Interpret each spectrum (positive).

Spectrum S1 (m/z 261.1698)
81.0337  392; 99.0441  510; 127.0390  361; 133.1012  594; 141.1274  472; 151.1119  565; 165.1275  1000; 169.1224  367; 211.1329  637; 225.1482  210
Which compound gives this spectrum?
Ion C13H25O5+, likely [M+H]+ of C13H24O5; structure open. (p = 0.98). Retention 7.4 min.
Peaks:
  81.0337 C5H5O+ loss of C8H20O4
  99.0441 C5H7O2+ loss of C8H18O3
  127.0390 C6H7O3+ loss of C7H18O2
  133.1012 C10H13+ loss of C3H12O5
  141.1274 C9H17O+ loss of C4H8O4
  151.1119 C10H15O+ loss of C3H10O4
  165.1275 C11H17O+ loss of C2H8O4
  169.1224 C10H17O2+ loss of C3H8O3
  211.1329 C12H19O3+ loss of CH6O2
  225.1482 C13H21O3+ loss of 2 H2O

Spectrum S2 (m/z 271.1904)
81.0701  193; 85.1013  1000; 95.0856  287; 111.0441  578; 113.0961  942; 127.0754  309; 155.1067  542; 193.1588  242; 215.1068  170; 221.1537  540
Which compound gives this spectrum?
Ion C15H27O4+, likely [M+H]+ of C15H26O4; structure open. (p = 0.97). Retention 7.4 min.
Peaks:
  81.0701 C6H9+ loss of C9H18O4
  85.1013 C6H13+ loss of C9H14O4
  95.0856 C7H11+ loss of C8H16O4
  111.0441 C6H7O2+ loss of C9H20O2
  113.0961 C7H13O+ loss of C8H14O3
  127.0754 C7H11O2+ loss of C8H16O2
  155.1067 C9H15O2+ loss of C6H12O2
  193.1588 C13H21O+ loss of C2H6O3
  221.1537 C14H21O2+ loss of CH6O2

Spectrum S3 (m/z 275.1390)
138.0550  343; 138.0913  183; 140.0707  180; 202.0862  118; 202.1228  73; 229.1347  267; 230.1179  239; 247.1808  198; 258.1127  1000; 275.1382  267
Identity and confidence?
Ion C15H19N2O3+, likely [M+H]+ of C15H18N2O3; structure open. (p = 0.82). Retention 7.4 min.
Peaks:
  138.0550 C7H8NO2+ loss of C8H11NO
  138.0913 C8H12NO+ loss of C7H7NO2
  140.0707 C7H10NO2+ loss of C8H9NO
  202.0862 C12H12NO2+ loss of C3H7NO
  202.1228 C13H16NO+ loss of C2H3NO2
  230.1179 C14H16NO2+ loss of CH3NO
  258.1127 C15H16NO3+ loss of NH3
  275.1382 C15H19N2O3+ (precursor)

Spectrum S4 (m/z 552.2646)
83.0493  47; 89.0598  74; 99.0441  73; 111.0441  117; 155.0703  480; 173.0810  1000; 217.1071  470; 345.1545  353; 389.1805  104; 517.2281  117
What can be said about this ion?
Ion C24H42NO13+, likely [M+NH4]+ of C24H38O13; structure open. Likely class: Carboxylic acids and derivatives. (p = 0.96). Retention 7.4 min.
Possible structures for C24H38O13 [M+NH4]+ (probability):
  O=C(O)CCCCC(=O)OCCOC(=O)CCCCC(=O)OCCOC(=O)CCCCC(=O)OCCO (in silico) (0.08)
  O=C(O)CCCCC(=O)OCCOCCOC(=O)CCCCC(=O)OCCOC(=O)CCCCC(=O)O (in silico) (0.03)
  not listed (0.89)
Peaks:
  83.0493 C5H7O+
  89.0598 C4H9O2+
  99.0441 C5H7O2+
  111.0441 C6H7O2+
  155.0703 C8H11O3+
  173.0810 C8H13O4+
  217.1071 C10H17O5+
  345.1545 C16H25O8+
  389.1805 C18H29O9+ loss of C6H13NO4
  517.2281 C24H37O12+ loss of H2O + NH3

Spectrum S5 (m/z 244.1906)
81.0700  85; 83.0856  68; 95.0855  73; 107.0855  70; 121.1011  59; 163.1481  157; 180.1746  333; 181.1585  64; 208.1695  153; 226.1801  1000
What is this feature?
Ion C13H26NO3+, likely [M+H]+ of C13H25NO3; structure open. Likely class: Fatty Acyls. (p = 0.99). Retention 7.4 min.
Possible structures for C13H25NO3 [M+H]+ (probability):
  13-amino-13-oxotridecanoic acid, NC(=O)CCCCCCCCCCCC(=O)O (in silico) (0.21)
  not listed (0.79)
Peaks:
  81.0700 C6H9+ loss of C7H17NO3
  83.0856 C6H11+ loss of C7H15NO3
  95.0855 C7H11+ loss of C6H15NO3
  107.0855 C8H11+ loss of C5H15NO3
  121.1011 C9H13+ loss of C4H13NO3
  163.1481 C12H19+ loss of CH7NO3
  180.1746 C12H22N+ loss of CH2O2 + H2O
  181.1585 C12H21O+ loss of CH5NO2
  208.1695 C13H22NO+ loss of 2 H2O
  226.1801 C13H24NO2+ loss of H2O

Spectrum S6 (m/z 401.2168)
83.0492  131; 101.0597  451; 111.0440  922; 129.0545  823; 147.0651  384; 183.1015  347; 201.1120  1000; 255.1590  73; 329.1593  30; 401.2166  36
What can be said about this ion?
Ion formula C20H33O8+; adduct and structure open. Likely class: Carboxylic acids and derivatives. (p = 1.00). Retention 7.4 min.
Peaks:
  83.0492 C5H7O+
  101.0597 C5H9O2+
  111.0440 C6H7O2+
  129.0545 C6H9O3+
  147.0651 C6H11O4+
  183.1015 C10H15O3+
  201.1120 C10H17O4+
  255.1590 C14H23O4+ loss of C6H10O4
  401.2166 C20H33O8+ (precursor)

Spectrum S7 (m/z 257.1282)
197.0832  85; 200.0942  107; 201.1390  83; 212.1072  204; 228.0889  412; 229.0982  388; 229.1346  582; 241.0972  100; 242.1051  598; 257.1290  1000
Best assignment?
Ion formula C15H17N2O2+; adduct and structure open. (p = 1.00). Retention 7.5 min.
Peaks:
  197.0832 C13H11NO+•
  200.0942 C12H12N2O+•
  201.1390 C13H17N2+ loss of C2O2
  212.1072 C14H14NO+ loss of CH3NO
  228.0889 C13H12N2O2+•
  229.0982 C13H13N2O2+ loss of C2H4
  229.1346 C14H17N2O+ loss of CO
  241.0972 C14H13N2O2+ loss of CH4
  242.1051 C14H14N2O2+•
  257.1290 C15H17N2O2+ (precursor)

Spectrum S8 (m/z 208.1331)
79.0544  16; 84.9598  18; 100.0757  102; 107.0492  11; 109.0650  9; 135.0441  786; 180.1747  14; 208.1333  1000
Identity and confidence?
Ion formula C12H18NO2+; adduct and structure open. Likely class: Benzene and substituted derivatives. (p = 1.00). Retention 7.5 min.
Peaks:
  100.0757 C5H10NO+ loss of C7H8O
  135.0441 C8H7O2+ loss of C4H11N
  208.1333 C12H18NO2+ (precursor)

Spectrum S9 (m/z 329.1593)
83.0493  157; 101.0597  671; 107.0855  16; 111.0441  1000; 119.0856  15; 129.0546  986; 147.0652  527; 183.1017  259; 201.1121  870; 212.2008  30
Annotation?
Ion formula C16H25O7+; adduct and structure open. (p = 0.99). Retention 7.5 min.
Peaks:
  83.0493 C5H7O+
  101.0597 C5H9O2+
  111.0441 C6H7O2+
  129.0546 C6H9O3+
  147.0652 C6H11O4+ loss of C10H14O3
  183.1017 C10H15O3+ loss of C6H10O4
  201.1121 C10H17O4+ loss of C6H8O3

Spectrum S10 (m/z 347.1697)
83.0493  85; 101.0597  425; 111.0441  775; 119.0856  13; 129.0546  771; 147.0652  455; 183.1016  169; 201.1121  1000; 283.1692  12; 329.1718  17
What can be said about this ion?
Ion C16H27O8+, likely [M+H]+ of C16H26O8; structure open. (p = 0.92). Retention 7.5 min.
Possible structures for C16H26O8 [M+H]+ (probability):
  6-[4-(5-carboxypentanoyloxy)butoxy]-6-oxohexanoic acid, O=C(O)CCCCC(=O)OCCCCOC(=O)CCCCC(=O)O (0.42)
  6-[3-(5-carboxypentanoyloxy)butoxy]-6-oxohexanoic acid, CC(CCOC(=O)CCCCC(=O)O)OC(=O)CCCCC(=O)O (0.15)
  CC(COC(=O)CCCCC(=O)O)COC(=O)CCCCC(=O)O (0.05)
  not listed (0.38)
Peaks:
  83.0493 C5H7O+
  101.0597 C5H9O2+
  111.0441 C6H7O2+
  129.0546 C6H9O3+
  147.0652 C6H11O4+
  183.1016 C10H15O3+ loss of C6H12O5
  201.1121 C10H17O4+ loss of C6H10O4

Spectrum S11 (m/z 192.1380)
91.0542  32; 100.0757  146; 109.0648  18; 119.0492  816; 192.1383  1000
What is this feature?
DEET, CCN(CC)C(=O)c1cccc(C)c1; C12H17NO, [M+H]+. No standard was run. Likely class: Benzene and substituted derivatives. (p = 0.94). Retention 7.5 min.
Possible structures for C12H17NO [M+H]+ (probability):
  DEET, CCN(CC)C(=O)c1cccc(C)c1 (0.94)
  not listed (0.06)
Peaks:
  100.0757 C5H10NO+ from *C(=O)N(CC)CC
  119.0492 C8H7O+ from *C(=O)c1cccc(C)c1
  192.1383 C12H18NO+ (precursor)

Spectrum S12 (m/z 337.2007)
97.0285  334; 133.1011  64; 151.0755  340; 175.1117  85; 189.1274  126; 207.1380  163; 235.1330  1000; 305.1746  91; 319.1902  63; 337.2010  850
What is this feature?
Ion C19H29O5+, likely [M+H]+ of C19H28O5; structure open. (p = 0.82). Retention 7.5 min.
Peaks:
  97.0285 C5H5O2+
  133.1011 C10H13+
  151.0755 C9H11O2+ loss of C10H18O3
  175.1117 C12H15O+ loss of C7H14O4
  189.1274 C13H17O+ loss of C6H12O4
  207.1380 C13H19O2+ loss of C6H10O3
  235.1330 C14H19O3+ loss of C5H10O2
  305.1746 C18H25O4+ loss of CH4O
  319.1902 C19H27O4+ loss of H2O
  337.2010 C19H29O5+ (precursor)

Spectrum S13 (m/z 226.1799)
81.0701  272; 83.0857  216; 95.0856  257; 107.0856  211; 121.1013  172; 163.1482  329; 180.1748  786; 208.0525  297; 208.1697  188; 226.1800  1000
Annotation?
Ion formula C13H24NO2+; adduct and structure open. (p = 1.00). Retention 7.5 min.
Possible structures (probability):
  13-amino-13-oxotridecanoic acid, NC(=O)CCCCCCCCCCCC(=O)O as [M+H-H2O]+ (in silico) (0.09)
  azacyclotetradecane-2,14-dione, O=C1CCCCCCCCCCCC(=O)N1 as [M+H]+ (0.03)
  12-(methylamino)-12-oxododecanoic acid, CNC(=O)CCCCCCCCCCC(=O)O as [M+H-H2O]+ (0.03)
  not listed (0.85)
Peaks:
  81.0701 C6H9+ loss of C7H15NO2
  83.0857 C6H11+ loss of C7H13NO2
  95.0856 C7H11+ loss of C6H13NO2
  107.0856 C8H11+ loss of C5H13NO2
  121.1013 C9H13+ loss of C4H11NO2
  163.1482 C12H19+ loss of CH5NO2
  180.1748 C12H22N+ loss of CH2O2
  208.1697 C13H22NO+ loss of H2O
  226.1800 C13H24NO2+ (precursor)

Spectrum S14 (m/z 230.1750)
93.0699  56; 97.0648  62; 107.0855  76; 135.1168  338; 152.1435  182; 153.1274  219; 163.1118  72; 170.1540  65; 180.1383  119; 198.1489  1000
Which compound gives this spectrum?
Ion C12H24NO3+, likely [M+H]+ of C12H23NO3; structure open. Likely class: Fatty Acyls. (p = 1.00). Retention 7.5 min.
Peaks:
  93.0699 C7H9+ loss of C5H15NO3
  97.0648 C6H9O+ loss of C6H15NO2
  107.0855 C8H11+ loss of C4H13NO3
  135.1168 C10H15+ loss of C2H9NO3
  152.1435 C10H18N+ loss of C2H6O3
  153.1274 C10H17O+ loss of C2H7NO2
  163.1118 C11H15O+ loss of CH9NO2
  170.1540 C10H20NO+ loss of C2H4O2
  180.1383 C11H18NO+ loss of CH6O2
  198.1489 C11H20NO2+ loss of CH4O

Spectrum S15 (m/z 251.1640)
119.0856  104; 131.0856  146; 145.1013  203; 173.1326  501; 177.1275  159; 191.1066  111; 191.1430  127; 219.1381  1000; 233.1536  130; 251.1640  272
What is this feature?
Ion C15H23O3+, likely [M+H]+ of C15H22O3; structure open. (p = 0.91). Retention 7.5 min.
Peaks:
  119.0856 C9H11+ loss of C6H12O3
  131.0856 C10H11+ loss of C5H12O3
  145.1013 C11H13+ loss of C4H10O3
  173.1326 C13H17+ loss of C2H6O3
  177.1275 C12H17O+ loss of C3H6O2
  191.1066 C12H15O2+ loss of C3H8O
  191.1430 C13H19O+ loss of C2H4O2
  219.1381 C14H19O2+ loss of CH4O
  233.1536 C15H21O2+ loss of H2O
  251.1640 C15H23O3+ (precursor)

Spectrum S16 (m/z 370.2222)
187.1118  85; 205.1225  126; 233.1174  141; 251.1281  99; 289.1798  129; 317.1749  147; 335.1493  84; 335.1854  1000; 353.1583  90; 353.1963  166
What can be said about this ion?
Ion C19H32NO6+, likely [M+NH4]+ of C19H28O6; structure open. (p = 0.96). Retention 7.5 min.
Peaks:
  187.1118 C13H15O+ loss of C6H17NO5
  205.1225 C13H17O2+ loss of C6H15NO4
  251.1281 C14H19O4+ loss of C5H13NO2
  289.1798 C18H25O3+ loss of CH7NO3
  317.1749 C19H25O4+ loss of 2 H2O + NH3
  335.1854 C19H27O5+ loss of H2O + NH3
  353.1963 C19H29O6+ loss of NH3

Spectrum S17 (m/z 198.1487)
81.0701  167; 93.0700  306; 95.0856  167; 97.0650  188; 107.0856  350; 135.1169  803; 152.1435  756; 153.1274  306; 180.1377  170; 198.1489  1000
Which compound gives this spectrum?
Ion formula C11H20NO2+; adduct and structure open. (p = 1.00). Retention 7.5 min.
Peaks:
  81.0701 C6H9+ loss of C5H11NO2
  93.0700 C7H9+ loss of C4H11NO2
  95.0856 C7H11+ loss of C4H9NO2
  97.0650 C6H9O+ loss of C5H11NO
  107.0856 C8H11+ loss of C3H9NO2
  135.1169 C10H15+ loss of CH5NO2
  152.1435 C10H18N+ loss of CH2O2
  153.1274 C10H17O+ loss of CH3NO
  180.1377 C11H18NO+ loss of H2O
  198.1489 C11H20NO2+ (precursor)

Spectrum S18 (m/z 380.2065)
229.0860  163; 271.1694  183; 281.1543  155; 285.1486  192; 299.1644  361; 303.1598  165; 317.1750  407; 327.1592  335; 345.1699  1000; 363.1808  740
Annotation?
Ion C20H30NO6+, likely [M+NH4]+ of C20H26O6; structure open. (p = 0.97). Retention 7.6 min.
Peaks:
  271.1694 C18H23O2+ loss of C2H7NO4
  281.1543 C19H21O2+ loss of CH9NO4
  285.1486 C18H21O3+ loss of C2H9NO3
  299.1644 C19H23O3+ loss of CH7NO3
  303.1598 C18H23O4+ loss of C2H7NO2
  317.1750 C19H25O4+ loss of CH5NO2
  327.1592 C20H23O4+ loss of 2 H2O + NH3
  345.1699 C20H25O5+ loss of H2O + NH3
  363.1808 C20H27O6+ loss of NH3

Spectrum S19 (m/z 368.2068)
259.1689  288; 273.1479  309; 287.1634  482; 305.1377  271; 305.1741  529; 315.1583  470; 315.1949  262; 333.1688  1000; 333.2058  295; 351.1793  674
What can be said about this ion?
Ion C19H30NO6+, likely [M+NH4]+ of C19H26O6; structure open. (p = 0.98). Retention 7.6 min.
Peaks:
  259.1689 C17H23O2+ loss of C2H7NO4
  273.1479 C17H21O3+ loss of C2H9NO3
  287.1634 C18H23O3+ loss of CH7NO3
  305.1377 C17H21O5+ loss of C2H9NO
  305.1741 C18H25O4+ loss of CH5NO2
  315.1583 C19H23O4+ loss of 2 H2O + NH3
  333.1688 C19H25O5+ loss of H2O + NH3
  351.1793 C19H27O6+ loss of NH3

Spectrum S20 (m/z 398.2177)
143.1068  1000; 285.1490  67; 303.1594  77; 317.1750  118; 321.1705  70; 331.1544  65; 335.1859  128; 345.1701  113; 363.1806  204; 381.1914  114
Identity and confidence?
Ion C20H32NO7+, likely [M+NH4]+ of C20H28O7; structure open. (p = 0.98). Retention 7.6 min.
Peaks:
  143.1068 C8H15O2+
  285.1490 C18H21O3+ loss of C2H11NO4
  303.1594 C18H23O4+ loss of C2H9NO3
  317.1750 C19H25O4+ loss of CH7NO3
  321.1705 C18H25O5+ loss of C2H7NO2
  331.1544 C19H23O5+ loss of CH9NO2
  335.1859 C19H27O5+ loss of CH5NO2
  345.1701 C20H25O5+ loss of 2 H2O + NH3
  363.1806 C20H27O6+ loss of H2O + NH3
  381.1914 C20H29O7+ loss of NH3

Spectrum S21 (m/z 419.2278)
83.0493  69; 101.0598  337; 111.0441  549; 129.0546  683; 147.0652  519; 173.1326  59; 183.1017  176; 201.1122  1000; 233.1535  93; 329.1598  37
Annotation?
[M+H]+ of C20H34O9. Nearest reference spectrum (AA-BD)2 linear, O=C(O)CCCCC(=O)OCCCCOC(=O)CCCCC(=O)OCCCCO; the fit is partial, so an isomer is as likely. Retention 7.6 min.
Peaks:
  83.0493 C5H7O+
  101.0598 C5H9O2+
  111.0441 C6H7O2+
  129.0546 C6H9O3+
  147.0652 C6H11O4+
  183.1017 C10H15O3+
  201.1122 C10H17O4+
  329.1598 C16H25O7+ loss of C4H10O2

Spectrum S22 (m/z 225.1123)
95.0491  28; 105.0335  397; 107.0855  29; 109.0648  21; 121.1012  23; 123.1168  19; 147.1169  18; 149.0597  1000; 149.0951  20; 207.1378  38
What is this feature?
Ion C12H17O4+, likely [M+H]+ of C12H16O4; structure open. Likely class: Benzene and substituted derivatives. (p = 0.99). Retention 7.6 min.
Possible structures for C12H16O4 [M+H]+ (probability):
  2-(2-methoxyethoxy)ethyl benzoate, COCCOCCOC(=O)c1ccccc1 (0.48)
  not listed (0.52)
Peaks:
  105.0335 C7H5O+ loss of C5H12O3
  149.0597 C9H9O2+ loss of C3H8O2

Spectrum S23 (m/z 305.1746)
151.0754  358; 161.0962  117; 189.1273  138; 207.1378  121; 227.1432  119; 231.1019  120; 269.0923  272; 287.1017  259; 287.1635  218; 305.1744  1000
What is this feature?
Ion formula C18H25O4+; adduct and structure open. (p = 0.97). Retention 7.6 min.
Peaks:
  151.0754 C9H11O2+ loss of C9H14O2
  161.0962 C11H13O+ loss of C7H12O3
  189.1273 C13H17O+ loss of C5H8O3
  207.1378 C13H19O2+ loss of C5H6O2
  227.1432 C16H19O+ loss of C2H6O3
  231.1019 C14H15O3+ loss of C4H10O
  287.1635 C18H23O3+ loss of H2O
  305.1744 C18H25O4+ (precursor)

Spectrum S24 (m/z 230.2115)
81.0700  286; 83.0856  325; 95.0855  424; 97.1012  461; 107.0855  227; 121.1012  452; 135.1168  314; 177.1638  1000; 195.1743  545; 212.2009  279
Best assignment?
Ion formula C13H28NO2+; adduct and structure open. Likely class: Fatty Acyls. (p = 0.99). Retention 7.6 min.
Peaks:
  81.0700 C6H9+ loss of C7H19NO2
  83.0856 C6H11+ loss of C7H17NO2
  95.0855 C7H11+ loss of C6H17NO2
  97.1012 C7H13+ loss of C6H15NO2
  107.0855 C8H11+ loss of C5H17NO2
  121.1012 C9H13+ loss of C4H15NO2
  135.1168 C10H15+ loss of C3H13NO2
  177.1638 C13H21+ loss of 2 H2O + NH3
  195.1743 C13H23O+ loss of H2O + NH3
  212.2009 C13H26NO+ loss of H2O

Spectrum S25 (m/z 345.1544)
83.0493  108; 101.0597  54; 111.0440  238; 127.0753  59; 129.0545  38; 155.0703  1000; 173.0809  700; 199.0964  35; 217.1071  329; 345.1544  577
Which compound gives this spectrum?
Ion formula C16H25O8+; adduct and structure open. (p = 0.92). Retention 7.7 min.
Peaks:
  83.0493 C5H7O+
  101.0597 C5H9O2+
  111.0440 C6H7O2+
  127.0753 C7H11O2+
  155.0703 C8H11O3+ loss of C8H14O5
  173.0809 C8H13O4+ loss of C8H12O4
  217.1071 C10H17O5+ loss of C6H8O3
  345.1544 C16H25O8+ (precursor)

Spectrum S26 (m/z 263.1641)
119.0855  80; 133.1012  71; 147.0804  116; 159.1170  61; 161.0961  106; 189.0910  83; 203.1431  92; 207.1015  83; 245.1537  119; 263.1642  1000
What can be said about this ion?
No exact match. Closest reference: Damsin, C=C1C(=O)OC2C1CCC(C)C1CCC(=O)C12C ([M+H]+ 249.1485), shifted by +14.0157 (+CH2). That gives C16H22O3 ([M+H]+). Treat the relationship as a lead only. Retention 7.7 min.
Peaks:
  119.0855 C9H11+ loss of C7H12O3
  133.1012 C10H13+ loss of C6H10O3
  147.0804 C10H11O+ loss of C6H12O2
  159.1170 C12H15+ loss of C4H8O3
  161.0961 C11H13O+ loss of C5H10O2
  189.0910 C12H13O2+ loss of C4H10O
  203.1431 C14H19O+ loss of C2H4O2
  245.1537 C16H21O2+ loss of H2O
  263.1642 C16H23O3+ (precursor)

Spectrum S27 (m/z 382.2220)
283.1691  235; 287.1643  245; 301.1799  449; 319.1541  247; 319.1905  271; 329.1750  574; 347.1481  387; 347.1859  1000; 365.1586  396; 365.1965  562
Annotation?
Ion C20H32NO6+, likely [M+NH4]+ of C20H28O6; structure open. (p = 0.98). Retention 7.7 min.
Peaks:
  283.1691 C19H23O2+ loss of CH9NO4
  287.1643 C18H23O3+ loss of C2H9NO3
  301.1799 C19H25O3+ loss of CH7NO3
  319.1541 C18H23O5+ loss of C2H9NO
  319.1905 C19H27O4+ loss of CH5NO2
  329.1750 C20H25O4+ loss of 2 H2O + NH3
  347.1859 C20H27O5+ loss of H2O + NH3
  365.1965 C20H29O6+ loss of NH3

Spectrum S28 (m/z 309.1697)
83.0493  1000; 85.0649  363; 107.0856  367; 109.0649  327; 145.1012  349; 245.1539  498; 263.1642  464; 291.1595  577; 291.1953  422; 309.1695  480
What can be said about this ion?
Ion formula C17H25O5+; adduct and structure open. (p = 0.99). Retention 7.7 min.
Peaks:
  83.0493 C5H7O+
  85.0649 C5H9O+
  107.0856 C8H11+
  109.0649 C7H9O+
  145.1012 C11H13+ loss of C6H12O5
  245.1539 C16H21O2+ loss of CH2O2 + H2O
  263.1642 C16H23O3+ loss of CH2O2
  291.1595 C17H23O4+ loss of H2O
  309.1695 C17H25O5+ (precursor)

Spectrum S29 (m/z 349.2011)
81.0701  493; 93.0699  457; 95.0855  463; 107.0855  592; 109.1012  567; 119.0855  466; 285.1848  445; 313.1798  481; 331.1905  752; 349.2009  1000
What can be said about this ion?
Ion C20H29O5+, likely [M+H]+ of C20H28O5; structure open. (p = 0.83). Retention 7.7 min.
Possible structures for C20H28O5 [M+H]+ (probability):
  CC(C)C12C=C3C(O)CC4C5(C)CCC(OC5=O)C4(C)C3(CC1)OO2 (0.04)
  CC1=CC2OC(=O)C(C)=C2CCC2(C)OC2CCC(C)(OO)C=CC1 (0.04)
  CC1=CC(OO)CC(C)=CC2OC(=O)C(C)=C2CCC2(C)OC2CC1 (0.03)
  not listed (0.89)
Peaks:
  81.0701 C6H9+
  93.0699 C7H9+
  95.0855 C7H11+
  107.0855 C8H11+
  109.1012 C8H13+
  119.0855 C9H11+
  285.1848 C19H25O2+ loss of CH2O2 + H2O
  313.1798 C20H25O3+ loss of 2 H2O
  331.1905 C20H27O4+ loss of H2O
  349.2009 C20H29O5+ (precursor)

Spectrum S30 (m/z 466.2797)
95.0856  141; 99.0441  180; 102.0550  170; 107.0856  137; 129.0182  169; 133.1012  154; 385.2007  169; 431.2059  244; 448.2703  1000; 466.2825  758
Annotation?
Ion formula C25H40NO7+; adduct and structure open. (p = 1.00). Retention 7.7 min.
Peaks:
  95.0856 C7H11+
  99.0441 C5H7O2+
  102.0550 C4H8NO2+
  107.0856 C8H11+
  129.0182 C5H5O4+
  133.1012 C10H13+
  385.2007 C23H29O5+ loss of C2H11NO2
  448.2703 C25H38NO6+ loss of H2O
  466.2825 C25H40NO7+ (precursor)

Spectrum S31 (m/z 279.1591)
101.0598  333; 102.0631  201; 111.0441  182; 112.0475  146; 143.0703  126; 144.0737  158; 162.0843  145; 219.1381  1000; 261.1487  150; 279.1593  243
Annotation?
Ion formula C16H23O4+; adduct and structure open. (p = 0.99). Retention 7.7 min.
Peaks:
  101.0598 C5H9O2+ loss of C11H14O2
  111.0441 C6H7O2+ loss of C10H16O2
  143.0703 C7H11O3+ loss of C9H12O
  219.1381 C14H19O2+ loss of C2H4O2
  261.1487 C16H21O3+ loss of H2O
  279.1593 C16H23O4+ (precursor)

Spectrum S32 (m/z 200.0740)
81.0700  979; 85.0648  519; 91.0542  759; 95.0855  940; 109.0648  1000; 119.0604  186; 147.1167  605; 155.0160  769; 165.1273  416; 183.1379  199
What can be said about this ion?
Ion formula C9H14NO2S+; adduct and structure open. Likely class: Benzene and substituted derivatives. (p = 1.00). Retention 7.7 min.
Peaks:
  81.0700 C6H9+ loss of C3H5NO2S
  85.0648 C5H9O+ loss of C4H5NOS
  91.0542 C7H7+ loss of C2H7NO2S
  95.0855 C7H11+ loss of C2H3NO2S
  109.0648 C7H9O+ loss of C2H5NOS
  155.0160 C7H7O2S+ loss of C2H7N

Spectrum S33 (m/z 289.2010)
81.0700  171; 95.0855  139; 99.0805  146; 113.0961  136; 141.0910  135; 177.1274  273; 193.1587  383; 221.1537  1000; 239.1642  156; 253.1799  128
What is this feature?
Ion C15H29O5+, likely [M+H]+ of C15H28O5; structure open. (p = 1.00). Retention 7.8 min.
Peaks:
  81.0700 C6H9+
  95.0855 C7H11+ loss of C8H18O5
  99.0805 C6H11O+ loss of C9H18O4
  113.0961 C7H13O+ loss of C8H16O4
  141.0910 C8H13O2+ loss of C7H16O3
  177.1274 C12H17O+ loss of C3H12O4
  193.1587 C13H21O+ loss of C2H8O4
  221.1537 C14H21O2+ loss of CH8O3
  239.1642 C14H23O3+ loss of CH6O2
  253.1799 C15H25O3+ loss of 2 H2O

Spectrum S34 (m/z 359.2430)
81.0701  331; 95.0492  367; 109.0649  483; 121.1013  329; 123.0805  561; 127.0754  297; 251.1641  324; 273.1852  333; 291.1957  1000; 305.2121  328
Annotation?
Ion C19H35O6+, likely [M+H]+ of C19H34O6; structure open. Likely class: Fatty Acyls. (p = 0.97). Retention 7.8 min.
Peaks:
  81.0701 C6H9+
  95.0492 C6H7O+
  109.0649 C7H9O+
  121.1013 C9H13+
  123.0805 C8H11O+
  127.0754 C7H11O2+
  273.1852 C18H25O2+ loss of CH10O4
  291.1957 C18H27O3+ loss of CH8O3
  305.2121 C19H29O3+ loss of 3 H2O

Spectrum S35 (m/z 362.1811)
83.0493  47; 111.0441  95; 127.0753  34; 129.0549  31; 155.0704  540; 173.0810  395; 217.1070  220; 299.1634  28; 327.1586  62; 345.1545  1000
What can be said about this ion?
Ion C16H28NO8+, likely [M+NH4]+ of C16H24O8; structure open. Likely class: Carboxylic acids and derivatives. (p = 0.97). Retention 7.8 min.
Possible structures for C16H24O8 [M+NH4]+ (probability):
  1,4,11,14-tetraoxacycloicosane-5,10,15,20-tetrone, O=C1CCCCC(=O)OCCOC(=O)CCCCC(=O)OCCO1 (0.43)
  1,6,11,16-tetraoxacycloicosane-2,5,12,15-tetrone, O=C1CCC(=O)OCCCCOC(=O)CCC(=O)OCCCCO1 (0.03)
  not listed (0.54)
Peaks:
  83.0493 C5H7O+
  111.0441 C6H7O2+
  155.0704 C8H11O3+
  173.0810 C8H13O4+ loss of C8H15NO4
  217.1070 C10H17O5+ loss of C6H11NO3
  345.1545 C16H25O8+ loss of NH3

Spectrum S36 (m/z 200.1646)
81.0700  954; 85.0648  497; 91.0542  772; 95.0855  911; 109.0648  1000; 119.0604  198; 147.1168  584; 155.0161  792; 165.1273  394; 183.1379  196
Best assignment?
Ion formula C11H22NO2+; adduct and structure open. (p = 0.96). Retention 7.8 min.
Peaks:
  81.0700 C6H9+ loss of C5H13NO2
  85.0648 C5H9O+ loss of C6H13NO
  91.0542 C7H7+ loss of C4H15NO2
  95.0855 C7H11+ loss of C4H11NO2
  109.0648 C7H9O+ loss of C4H13NO
  147.1168 C11H15+ loss of 2 H2O + NH3
  165.1273 C11H17O+ loss of H2O + NH3
  183.1379 C11H19O2+ loss of NH3

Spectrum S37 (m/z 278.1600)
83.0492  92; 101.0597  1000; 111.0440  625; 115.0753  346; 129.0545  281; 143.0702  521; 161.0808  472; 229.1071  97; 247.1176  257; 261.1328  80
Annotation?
Ion formula C12H24NO6+; adduct and structure open. Likely class: Fatty Acyls. (p = 1.00). Retention 7.8 min.
Peaks:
  83.0492 C5H7O+ loss of C7H17NO5
  101.0597 C5H9O2+ loss of C7H15NO4
  111.0440 C6H7O2+ loss of C6H17NO4
  115.0753 C6H11O2+ loss of C6H13NO4
  129.0545 C6H9O3+ loss of C6H15NO3
  143.0702 C7H11O3+ loss of C5H13NO3
  161.0808 C7H13O4+ loss of C5H11NO2
  229.1071 C11H17O5+ loss of CH7NO
  247.1176 C11H19O6+ loss of CH5N
  261.1328 C12H21O6+ loss of NH3

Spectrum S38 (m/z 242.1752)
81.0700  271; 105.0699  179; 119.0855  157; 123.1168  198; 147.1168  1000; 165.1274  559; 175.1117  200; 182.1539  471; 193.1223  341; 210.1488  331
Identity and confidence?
Ion formula C13H24NO3+; adduct and structure open. Likely class: Fatty Acyls. (p = 1.00). Retention 7.8 min.
Peaks:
  81.0700 C6H9+ loss of C7H15NO3
  105.0699 C8H9+ loss of C5H15NO3
  119.0855 C9H11+ loss of C4H13NO3
  123.1168 C9H15+ loss of C4H9NO3
  147.1168 C11H15+ loss of C2H9NO3
  165.1274 C11H17O+ loss of C2H7NO2
  175.1117 C12H15O+ loss of CH9NO2
  182.1539 C11H20NO+ loss of C2H4O2
  193.1223 C12H17O2+ loss of CH7NO
  210.1488 C12H20NO2+ loss of CH4O

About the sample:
Source given for the study: environmental samples
MS platform: Q Exactive
Study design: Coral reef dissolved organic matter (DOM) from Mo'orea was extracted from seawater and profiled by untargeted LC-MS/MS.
Method: Q Exactive LC-MS/MS, PPL extract
Setting: coral reef, Mo'orea
Material: seawater DOM (PPL extract)
Title: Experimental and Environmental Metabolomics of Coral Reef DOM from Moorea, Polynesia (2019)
